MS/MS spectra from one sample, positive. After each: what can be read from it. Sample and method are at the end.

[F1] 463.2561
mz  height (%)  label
86.0964  54  C5H12N+
110.0712  14  C5H8N3+
120.0808  100  C8H10N+
183.1491  70  C10H19N2O+
203.1210  19
211.1440  62  C11H19N2O2+
217.1336  81  C13H17N2O+
233.1493  15  C10H21N2O4+
245.1282  63  C14H17N2O2+
253.1180  35  C12H17N2O4+
332.1606  14  C17H22N3O4+
350.1709  63  C17H24N3O5+
358.2115  12  C20H28N3O3+
463.2547  73  C23H35N4O6+ precursor
Identity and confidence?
Likely formula C23H34N4O6 ([M+H]+, ion C23H35N4O6+). Class: Polypeptides. Eluted at 238 s.
Chance of each structure for C23H34N4O6 [M+H]+: CC(C)CC(N)C(=O)N1CCCC1C(=O)NC(Cc1ccccc1)C(=O)NC(CO)C(=O)O (in silico) (0.15); CCC(C)C(N)C(=O)N1CCCC1C(=O)NC(Cc1ccccc1)C(=O)NC(CO)C(=O)O (in silico) (0.07); something else (0.78)

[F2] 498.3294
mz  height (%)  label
86.0966  46  C5H12N+
116.0708  32  C5H10NO2+
169.1336  86  C9H17N2O+
171.1493  39  C9H19N2O+
183.1492  37  C10H19N2O+
187.1079  20  C8H15N2O3+
197.1286  100  C10H17N2O2+
199.1441  59  C10H19N2O2+
211.1441  57  C11H19N2O2+
296.1968  47  C15H26N3O3+
310.2127  31  C16H28N3O3+
312.2286  20  C16H30N3O3+
409.2814  22  C21H37N4O4+
498.3303  48  C24H44N5O6+ precursor
Best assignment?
Likely formula C24H43N5O6 ([M+H]+, ion C24H44N5O6+). Class: Polypeptides. Eluted at 220 s.
Chance of each structure for C24H43N5O6 [M+H]+: CC(C)CC(NC(=O)C(NC(=O)C1CCCN1C(=O)C(N)C(C)C)C(C)C)C(=O)NC(C)C(=O)O (in silico) (0.06); CCC(C)C(NC(=O)C(NC(=O)C1CCCN1C(=O)C(N)C(C)C)C(C)C)C(=O)NC(C)C(=O)O (in silico) (0.04); CC(C)CC(NC(=O)C(NC(=O)C1CCCN1)C(C)C)C(=O)NC(C(=O)NC(C)C(=O)O)C(C)C (in silico) (0.03); something else (0.87)

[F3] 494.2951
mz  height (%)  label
86.0965  3  C5H12N+
136.0760  2  C8H10NO+
169.0582  7  C5H10N2NaO3+
222.1217  5  C9H17N3NaO2+
250.1166  2  C10H17N3NaO3+
268.1269  45  C10H19N3NaO4+
335.2054  13  C15H28N4NaO3+
363.2015  2
381.2109  47  C16H30N4NaO5+
494.2950  100  C22H41N5NaO6+ precursor
What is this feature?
Likely formula C22H41N5O6 ([M+Na]+, ion C22H41N5NaO6+). Eluted at 249 s.

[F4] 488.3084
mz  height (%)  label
86.0965  100  C5H12N+
145.0606  10  C5H9N2O3+
159.0920  5  C10H11N2+
184.1526  4
185.1645  5  C10H21N2O+
199.1077  16  C9H15N2O3+
213.1589  4
240.1351  7  C11H18N3O3+
244.1294  79  C10H18N3O4+
245.1860  45  C12H25N2O3+
258.1455  4  C11H20N3O4+
329.2184  9  C15H29N4O4+
357.2137  17  C16H29N4O5+
What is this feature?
Likely formula C22H41N5O7 ([M+H]+, ion C22H42N5O7+). Class: Carboxylic acids and derivatives. Eluted at 254 s.

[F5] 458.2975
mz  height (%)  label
86.0965  100  C5H12N+
129.1022  28  C6H13N2O+
157.0972  26  C7H13N2O2+
157.1334  5  C8H17N2O+
185.1290  6  C9H17N2O2+
185.1648  25  C10H21N2O+
189.1233  12  C8H17N2O3+
213.1595  14  C11H21N2O2+
225.1597  13  C12H21N2O2+
256.1658  4  C12H22N3O3+
270.1811  58  C13H24N3O3+
341.2551  7  C17H33N4O3+
369.2499  9  C18H33N4O4+
What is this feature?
Likely formula C21H39N5O6 ([M+H]+, ion C21H40N5O6+). Class: Carboxylic acids and derivatives. Eluted at 216 s.

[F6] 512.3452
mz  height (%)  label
86.0965  12  C5H12N+
110.0712  22  C5H8N3+
169.1336  76  C9H17N2O+
171.1495  16  C9H19N2O+
183.1486  9  C10H19N2O+
195.0874  14  C8H11N4O2+
197.1286  100  C10H17N2O2+
199.1440  16  C10H19N2O2+
217.1553  7  C10H21N2O3+
296.1969  55  C15H26N3O3+
367.2716  10  C19H35N4O3+
395.2648  21  C20H35N4O4+
413.2747  13  C20H37N4O5+
512.3459  29  C25H46N5O6+ precursor
Best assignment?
Likely formula C25H45N5O6 ([M+H]+, ion C25H46N5O6+). Class: Polypeptides. Eluted at 236 s.

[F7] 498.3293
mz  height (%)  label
86.0966  30  C5H12N+
141.1024  40  C7H13N2O+
169.0972  100  C8H13N2O2+
169.1334  80  C9H17N2O+
183.1494  42  C10H19N2O+
197.1285  87  C10H17N2O2+
211.1442  57  C11H19N2O2+
268.1659  79  C13H22N3O3+
310.2127  20  C16H28N3O3+
339.2390  18  C17H31N4O3+
367.2353  23
381.2490  23  C19H33N4O4+
385.2449  18  C18H33N4O5+
498.3284  71  C24H44N5O6+ precursor
Identity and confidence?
Likely formula C24H43N5O6 ([M+H]+, ion C24H44N5O6+). Class: Polypeptides. Eluted at 241 s.

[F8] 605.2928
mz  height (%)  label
130.0652  53  C9H8N+
159.0917  88  C10H11N2+
170.0602  75  C11H8NO+
171.1129  27  C8H15N2O2+
181.0973  22  C9H13N2O2+
185.0923  24  C8H13N2O3+
203.1027  43  C8H15N2O4+
239.1181  35  C15H15N2O+
256.1460  25  C17H20O2+•
284.1397  25  C16H18N3O2+
286.1396  28  C12H20N3O5+
385.1873  32
419.2142  30  C17H31N4O8+
605.2923  100  C28H41N6O9+ precursor
Which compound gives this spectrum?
Likely formula C28H40N6O9 ([M+H]+, ion C28H41N6O9+). Class: Polypeptides. Eluted at 210 s.
Chance of each structure for C28H40N6O9 [M+H]+: CC(O)C(NC(=O)C(NC(=O)C(NC(=O)C1CCCN1C(=O)C(N)Cc1c[nH]c2ccccc12)C(C)O)C(C)O)C(=O)O (in silico) (0.21); something else (0.79)

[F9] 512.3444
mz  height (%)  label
86.0965  96  C5H12N+
169.1335  96  C9H17N2O+
183.1493  78  C10H19N2O+
187.1074  63  C8H15N2O3+
197.1283  96  C10H17N2O2+
199.1807  25  C11H23N2O+
203.1386  22  C9H19N2O3+
211.1443  100  C11H19N2O2+
213.1598  21  C11H21N2O2+
227.1755  17  C12H23N2O2+
310.2122  96  C16H28N3O3+
399.2593  29  C19H35N4O5+
423.2962  30  C22H39N4O4+
512.3441  75  C25H46N5O6+ precursor
Best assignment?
Likely formula C25H45N5O6 ([M+H]+, ion C25H46N5O6+). Class: Polypeptides. Eluted at 244 s.

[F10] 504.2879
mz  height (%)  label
86.0965  100  C5H12N+
104.0529  5  C4H10NS+
120.0808  8
143.1179  25  C7H15N2O+
150.0583  23  C5H12NO2S+
157.1337  16  C8H17N2O+
159.0918  19
171.1129  6  C8H15N2O2+
185.1283  28  C9H17N2O2+
187.1079  9
242.1502  50  C11H20N3O3+
327.2386  22  C16H31N4O3+
355.2337  9  C17H31N4O4+
504.2824  5  C22H42N5O6S+ precursor
Best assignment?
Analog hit: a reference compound | CCC(C)C(N)C(=O)NC(C(=O)NCC(=O)NC(CC(C)C)C(=O)NC(CCSC)C(=O)O)C(C)CC | [M+H]+ | delta -42.0470 | -C3H6. (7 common, 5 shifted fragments) So [M+H]+ of C22H41N5O6S. The formula is firmer than the structure. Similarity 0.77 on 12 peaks. Eluted at 249 s.

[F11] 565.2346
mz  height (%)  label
84.0809  6  C5H10N+
100.0757  100  C5H10NO+
128.0705  8  C6H10NO2+
142.0863  27  C7H12NO2+
145.0971  15  C6H13N2O2+
159.1128  13  C7H15N2O2+
163.1077  8  C6H15N2O3+
205.1183  71  C8H17N2O4+ (piece *NC(CCCCN(O)C(C)=O)C(=O)O)
255.0976  15  C11H15N2O5+
265.0819  6  C12H13N2O5+
273.1082  7  C11H17N2O6+
315.1184  8  C13H19N2O7+
519.2288  8  C21H35N4O11+
547.2245  13  C22H35N4O12+
What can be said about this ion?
[M+H]+, C22H36N4O13, O=C(CC(O)(CC(=O)NC(CCCCN(O)C(C)=O)C(=O)O)C(=O)O)NC(CCCCN(O)C(C)=O)C(=O)O, Aerobactin [level 2]. Compound class: Organic acids and derivatives / Carboxylic acids and derivatives. Eluted at 197 s.

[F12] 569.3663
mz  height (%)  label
86.0965  90  C5H12N+
129.1022  8  C6H13N2O+
143.1180  25  C7H15N2O+
169.1340  18  C9H17N2O+
171.1129  62  C8H15N2O2+
185.1649  12  C10H21N2O+
187.1078  68  C8H15N2O3+
197.1284  15  C10H17N2O2+
213.1594  6  C11H21N2O2+
239.1750  16  C13H23N2O2+
284.1970  100  C14H26N3O3+
286.1762  5  C13H24N3O4+
355.2706  11  C18H35N4O3+
383.2656  23  C19H35N4O4+
What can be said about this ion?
Likely formula C27H48N6O7 ([M+H]+, ion C27H49N6O7+). Eluted at 221 s.

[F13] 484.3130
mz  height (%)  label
86.0966  51  C5H12N+
141.1021  29  C7H13N2O+
169.0973  64  C8H13N2O2+
169.1335  83  C9H17N2O+
183.1486  22  C10H19N2O+
189.1234  11  C8H17N2O3+
197.1284  100  C10H17N2O2+
268.1653  44  C13H22N3O3+
282.1812  18  C14H24N3O3+
296.1972  28  C15H26N3O3+
339.2383  10  C17H31N4O3+
367.2330  17  C18H31N4O4+
385.2436  16  C18H33N4O5+
484.3135  46  C23H42N5O6+ precursor
What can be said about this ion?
Likely formula C23H41N5O6 ([M+H]+, ion C23H42N5O6+). Class: Polypeptides. Eluted at 211 s.

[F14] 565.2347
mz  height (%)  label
100.0757  100  C5H10NO+
128.0706  7  C6H10NO2+
142.0862  27  C7H12NO2+
145.0971  15  C6H13N2O2+
159.1128  14  C7H15N2O2+
163.1078  8  C6H15N2O3+
205.1183  73  C8H17N2O4+ (piece *NC(CCCCN(O)C(C)=O)C(=O)O)
255.0976  14  C11H15N2O5+
265.0820  5  C12H13N2O5+
273.1081  8  C11H17N2O6+
315.1187  10  C13H19N2O7+
505.2137  5  C20H33N4O11+
519.2292  9  C21H35N4O11+
547.2240  15  C22H35N4O12+
Which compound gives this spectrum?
Neutral formula C22H36N4O13 ([M+H]+); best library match Aerobactin, SMILES N(O)(CCCCC(NC(=O)CC(O)(CC(=O)NC(CCCCN(O)C(C)=O)C(=O)O)C(=O)O)C(=O)O)C(C)=O. (Organic acids and derivatives > Carboxylic acids and derivatives). Eluted at 192 s.

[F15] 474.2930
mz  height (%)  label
86.0966  72  C5H12N+
101.0712  8  C4H9N2O+
143.1181  8  C7H15N2O+
147.0765  7  C5H11N2O3+
157.1337  17  C8H17N2O+
185.1286  31  C9H17N2O2+
187.1442  100  C9H19N2O2+
199.1803  4  C11H23N2O+
215.1393  76  C10H19N2O3+
260.1608  19  C11H22N3O4+
268.1653  6  C13H22N3O3+
283.2013  4  C15H27N2O3+
328.2233  27  C16H30N3O4+
399.2615  7
What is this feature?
Likely formula C21H39N5O7 ([M+H]+, ion C21H40N5O7+). Eluted at 209 s.

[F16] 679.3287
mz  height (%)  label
86.0965  100  C5H12N+
120.0807  42  C8H10N+
201.1229  7  C9H17N2O3+
229.1179  18  C10H17N2O4+
231.0607  10  C8H11N2O6+
233.1652  8  C14H21N2O+
235.1080  12  C12H15N2O3+
263.1023  11  C13H15N2O4+
344.1452  52
378.1301  18  C17H20N3O7+
463.2184  16
491.2147  23  C23H31N4O8+
544.6861  6
590.8159  6
What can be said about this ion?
Likely formula C31H46N6O11 ([M+H]+, ion C31H47N6O11+). Eluted at 258 s.

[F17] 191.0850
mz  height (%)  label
78.0375  10  C2H8NS+
102.0372  17  C4H8NS+
103.0213  50  C4H7OS+
114.0378  14  C5H8NS+
114.0550  100  C5H8NO2+
120.0478  60  C4H10NOS+
131.0637  13  C5H11N2S+
132.0479  17  C5H10NOS+
149.0745  51  C5H13N2OS+
174.0585  14  C7H12NO2S+
191.0849  49  C7H15N2O2S+ precursor
Annotation?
The ion is C7H15N2O2S+. Class: Carboxylic acids and derivatives. Eluted at 234 s.

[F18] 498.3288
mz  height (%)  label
86.0965  37  C5H12N+
155.0815  8  C7H11N2O2+
169.1336  39  C9H17N2O+
183.1491  69  C10H19N2O+
185.1646  15  C10H21N2O+
197.1283  35  C10H17N2O2+
211.1441  100  C11H19N2O2+
213.1603  12  C11H21N2O2+
310.2121  27  C16H28N3O3+
324.2280  32  C17H30N3O3+
385.2452  13  C18H33N4O5+
395.3013  13  C21H39N4O3+
423.2945  16
498.3306  39  C24H44N5O6+ precursor
What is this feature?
Likely formula C24H43N5O6 ([M+H]+, ion C24H44N5O6+). Class: Polypeptides. Eluted at 250 s.

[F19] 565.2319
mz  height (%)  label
100.0757  100  C5H10NO+
120.0809  5
128.0708  6  C6H10NO2+
142.0863  29  C7H12NO2+
145.0971  18  C6H13N2O2+
159.1130  15  C7H15N2O2+
163.1076  8  C6H15N2O3+
205.1184  77  C8H17N2O4+ (piece *NC(CCCCN(O)C(C)=O)C(=O)O)
255.0974  11  C11H15N2O5+
273.1079  6  C11H17N2O6+
315.1187  10  C13H19N2O7+
505.2140  5  C20H33N4O11+
519.2330  12
547.2241  12  C22H35N4O12+
What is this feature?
Neutral formula C22H36N4O13 ([M+H]+); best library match Aerobactin, SMILES CC(=O)N(O)CCCCC(NC(=O)CC(O)(CC(=O)NC(CCCCN(O)C(C)=O)C(=O)O)C(=O)O)C(=O)O. (Organic acids and derivatives / Carboxylic acids and derivatives). Eluted at 220 s.

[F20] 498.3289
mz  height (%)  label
86.0965  28  C5H12N+
169.1335  88  C9H17N2O+
171.1491  10  C9H19N2O+
183.1492  44  C10H19N2O+
189.1236  12  C8H17N2O3+
197.1285  100  C10H17N2O2+
211.1442  66  C11H19N2O2+
296.1969  32  C15H26N3O3+
310.2126  56  C16H28N3O3+
381.2869  20  C20H37N4O3+
385.2456  11  C18H33N4O5+
399.2592  10  C19H35N4O5+
409.2814  26  C21H37N4O4+
498.3293  54  C24H44N5O6+ precursor
What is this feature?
Likely formula C24H43N5O6 ([M+H]+, ion C24H44N5O6+). Class: Polypeptides. Eluted at 226 s.
Chance of each structure for C24H43N5O6 [M+H]+: CC(C)CC(NC(=O)C(NC(=O)C1CCCN1C(=O)C(N)C(C)C)C(C)C)C(=O)NC(C)C(=O)O (in silico) (0.06); CCC(C)C(NC(=O)C(NC(=O)C1CCCN1C(=O)C(N)C(C)C)C(C)C)C(=O)NC(C)C(=O)O (in silico) (0.04); CC(C)CC(NC(=O)C(NC(=O)C1CCCN1)C(C)C)C(=O)NC(C(=O)NC(C)C(=O)O)C(C)C (in silico) (0.03); something else (0.87)

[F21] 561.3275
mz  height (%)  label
86.0965  100  C5H12N+
157.1335  8  C8H17N2O+
159.0916  10  C10H11N2+
171.0764  20  C7H11N2O3+
185.1283  11  C9H17N2O2+
189.0866  12  C7H13N2O4+
199.1802  10  C11H23N2O+
227.1752  8  C12H23N2O2+
259.1076  7  C14H15N2O3+
260.1605  8  C11H22N3O4+
284.1604  55  C13H22N3O4+
302.1710  27  C13H24N3O5+
415.2557  13  C19H35N4O6+
486.2921  7  C22H40N5O7+
Best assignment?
Likely formula C24H44N6O9 ([M+H]+, ion C24H45N6O9+). Class: Carboxylic acids and derivatives. Eluted at 215 s.

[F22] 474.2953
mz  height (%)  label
86.0965  100  C5H12N+
129.1023  9  C6H13N2O+
143.1180  15  C7H15N2O+
157.1334  14  C8H17N2O+
159.0909  11  C10H11N2+
171.1126  14  C8H15N2O2+
185.1289  20  C9H17N2O2+
187.1442  61  C9H19N2O2+
215.1392  56  C10H19N2O3+
226.1178  9  C10H16N3O3+
244.1299  7  C10H18N3O4+
260.1607  12  C11H22N3O4+
268.1649  11  C13H22N3O3+
328.2226  13  C16H30N3O4+
Which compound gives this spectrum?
Likely formula C21H39N5O7 ([M+H]+, ion C21H40N5O7+). Eluted at 211 s.

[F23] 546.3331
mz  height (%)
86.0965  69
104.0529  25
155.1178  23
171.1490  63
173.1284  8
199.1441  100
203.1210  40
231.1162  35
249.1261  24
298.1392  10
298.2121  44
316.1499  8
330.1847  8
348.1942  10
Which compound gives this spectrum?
Unassigned. Eluted at 257 s.

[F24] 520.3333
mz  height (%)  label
87.0442  8  C4H7O2+
89.0598  100  C4H9O2+ (piece *CCOCCO)
133.0860  70  C6H13O3+ (piece *CCOCCOCCO)
177.1123  20  C8H17O4+ (piece *CCOCCOCCOCCO)
503.3064  12  C22H47O12+
Identity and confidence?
[M+NH4]+ of undecaethylene glycol (C22H46O12); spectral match. OCCOCCOCCOCCOCCOCCOCCOCCOCCOCCOCCO. Belongs to Organic oxygen compounds / Organooxygen compounds. Eluted at 234 s.

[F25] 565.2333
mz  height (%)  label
82.0653  6  C5H8N+
84.0808  7  C5H10N+
100.0757  100  C5H10NO+
128.0705  11  C6H10NO2+
129.1020  8
142.0863  30  C7H12NO2+
145.0972  17  C6H13N2O2+
159.1128  11  C7H15N2O2+
163.1078  9  C6H15N2O3+
205.1183  77  C8H17N2O4+ (piece *NC(CCCCN(O)C(C)=O)C(=O)O)
255.0973  15  C11H15N2O5+
315.1190  10  C13H19N2O7+
519.2298  8  C21H35N4O11+
547.2249  15  C22H35N4O12+
Identity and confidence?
Level 2: Aerobactin | C22H36N4O13 | [M+H]+ | C(C(=O)NC(CCCCN(O)C(C)=O)C(=O)O)C(O)(CC(=O)NC(CCCCN(O)C(C)=O)C(=O)O)C(=O)O. Belongs to Organic acids and derivatives / Carboxylic acids and derivatives. Eluted at 203 s.

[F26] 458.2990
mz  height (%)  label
86.0965  100  C5H12N+
129.1022  15  C6H13N2O+
136.0759  4  C8H10NO+
157.0972  11  C7H13N2O2+
189.1233  7  C8H17N2O3+
199.1803  7  C11H23N2O+
225.1601  5  C12H21N2O2+
227.1754  4  C12H23N2O2+
228.1342  6  C10H18N3O3+
270.1811  25  C13H24N3O3+
Identity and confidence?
Likely formula C21H39N5O6 ([M+H]+, ion C21H40N5O6+). Class: Carboxylic acids and derivatives. Eluted at 223 s.

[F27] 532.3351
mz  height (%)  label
84.0445  13  C4H6NO+
86.0965  100  C5H12N+
155.1177  39  C8H15N2O+
173.1287  59  C8H17N2O2+
183.1133  32  C9H15N2O2+
185.1645  14  C10H21N2O+
201.1230  49  C9H17N2O3+
231.1708  10  C11H23N2O3+
266.1498  29  C13H20N3O3+
284.1611  52  C13H22N3O4+
302.1700  10  C13H24N3O5+
314.2078  16  C15H28N3O4+
383.2276  21  C18H31N4O5+
401.2396  10  C18H33N4O6+
Annotation?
Likely formula C24H45N5O8 ([M+H]+, ion C24H46N5O8+). Eluted at 244 s.

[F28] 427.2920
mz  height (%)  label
86.0966  31  C5H12N+
98.0601  7  C5H8NO+
126.0553  5  C6H8NO2+
169.1337  100  C9H17N2O+
183.1494  36  C10H19N2O+
197.1285  79  C10H17N2O2+
211.1443  50  C11H19N2O2+
217.1548  20  C10H21N2O3+
310.2127  17  C16H28N3O3+
314.2079  67  C15H28N3O4+
328.2239  4  C16H30N3O4+
427.2917  55  C21H39N4O5+ precursor
Annotation?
Likely formula C21H38N4O5 ([M+H]+, ion C21H39N4O5+). Class: Polypeptides. Eluted at 232 s.
Chance of each structure for C21H38N4O5 [M+H]+: CCC(C)C(N)C(=O)N1CCCC1C(=O)NC(C(=O)NC(C(=O)O)C(C)C)C(C)C (in silico) (0.08); CC(C)CC(N)C(=O)N1CCCC1C(=O)NC(C(=O)NC(C(=O)O)C(C)C)C(C)C (in silico) (0.07); something else (0.85)

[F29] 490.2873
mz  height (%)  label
84.0446  19  C4H6NO+
86.0965  100  C5H12N+
99.0553  21  C4H7N2O+
169.1336  21  C9H17N2O+
187.1442  40  C9H19N2O2+
210.0874  57  C9H12N3O3+
215.1392  29  C10H19N2O3+
228.0980  92  C9H14N3O4+
245.1860  27  C12H25N2O3+
246.1087  26  C9H16N3O5+
328.2238  17  C16H30N3O4+
331.1976  19  C14H27N4O5+
341.1821  36  C15H25N4O5+
359.1925  19  C15H27N4O6+
Identity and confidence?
Likely formula C21H39N5O8 ([M+H]+, ion C21H40N5O8+). Eluted at 227 s.

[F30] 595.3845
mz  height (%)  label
86.0965  62  C5H12N+
98.0600  11  C5H8NO+
126.0548  14  C6H8NO2+
183.1492  35  C10H19N2O+
185.1648  12  C10H21N2O+
195.1131  15  C10H15N2O2+
211.1441  35  C11H19N2O2+
213.1602  9  C11H21N2O2+
308.1964  26  C16H26N3O3+
310.2121  16  C16H28N3O3+
379.2708  15
407.2660  35  C21H35N4O4+
520.3522  10
595.3820  100  C29H51N6O7+ precursor
What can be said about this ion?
Likely formula C29H50N6O7 ([M+H]+, ion C29H51N6O7+). Class: Polypeptides. Eluted at 248 s.

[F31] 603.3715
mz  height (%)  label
86.0965  100  C5H12N+
199.1804  50  C11H23N2O+
215.1391  23  C10H19N2O3+
227.1754  28  C12H23N2O2+
228.0979  16  C9H14N3O4+
233.1496  18  C10H21N2O4+
284.1610  14  C13H22N3O4+
284.1973  13  C14H26N3O3+
341.1820  19
359.1928  12  C15H27N4O6+
371.2290  9
454.2661  11  C21H36N5O6+
567.3500  8  C27H47N6O7+
603.3708  18  C27H51N6O9+ precursor
Annotation?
Likely formula C27H50N6O9 ([M+H]+, ion C27H51N6O9+). Class: Carboxylic acids and derivatives. Eluted at 251 s.

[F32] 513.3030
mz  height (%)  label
86.0964  30  C5H12N+
141.1021  24  C7H13N2O+
147.0763  57  C5H11N2O3+
155.0816  85  C7H11N2O2+
169.0969  32  C8H13N2O2+
169.1336  20  C9H17N2O+
197.1284  22  C10H17N2O2+
254.1500  35  C12H20N3O3+
268.1654  40  C13H22N3O3+
339.2390  33
367.2330  27  C18H31N4O4+
400.2189  21  C17H30N5O6+
414.2328  32  C18H32N5O6+
513.3001  100  C23H41N6O7+ precursor
Which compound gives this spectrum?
Likely formula C23H40N6O7 ([M+H]+, ion C23H41N6O7+). Eluted at 189 s.

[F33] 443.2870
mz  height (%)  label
86.0965  57  C5H12N+
98.0601  4  C5H8NO+
183.1492  100  C10H19N2O+
211.1440  83  C11H19N2O2+
215.1392  9  C10H19N2O3+
233.1499  12  C10H21N2O4+
312.1892  9
324.2279  13  C17H30N3O3+
330.2024  39  C15H28N3O5+
443.2862  37  C21H39N4O6+ precursor
Which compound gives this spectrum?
Likely formula C21H38N4O6 ([M+H]+, ion C21H39N4O6+). Class: Polypeptides. Eluted at 203 s.
Chance of each structure for C21H38N4O6 [M+H]+: CCC(C)C(N)C(=O)N1CCCC1C(=O)NC(C(=O)NC(C(=O)O)C(C)O)C(C)CC (in silico) (0.06); CCC(C)C(N)C(=O)N1CCCC1C(=O)NC(CC(C)C)C(=O)NC(C(=O)O)C(C)O (in silico) (0.04); something else (0.90)

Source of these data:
Organism: Escherichia coli
MS platform: Q Exactive
Preparation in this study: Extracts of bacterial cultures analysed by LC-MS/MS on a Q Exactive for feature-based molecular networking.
This injection: strain: Nissle
Study: LC-MS viewer Example Data E. coli Nissel
MassIVE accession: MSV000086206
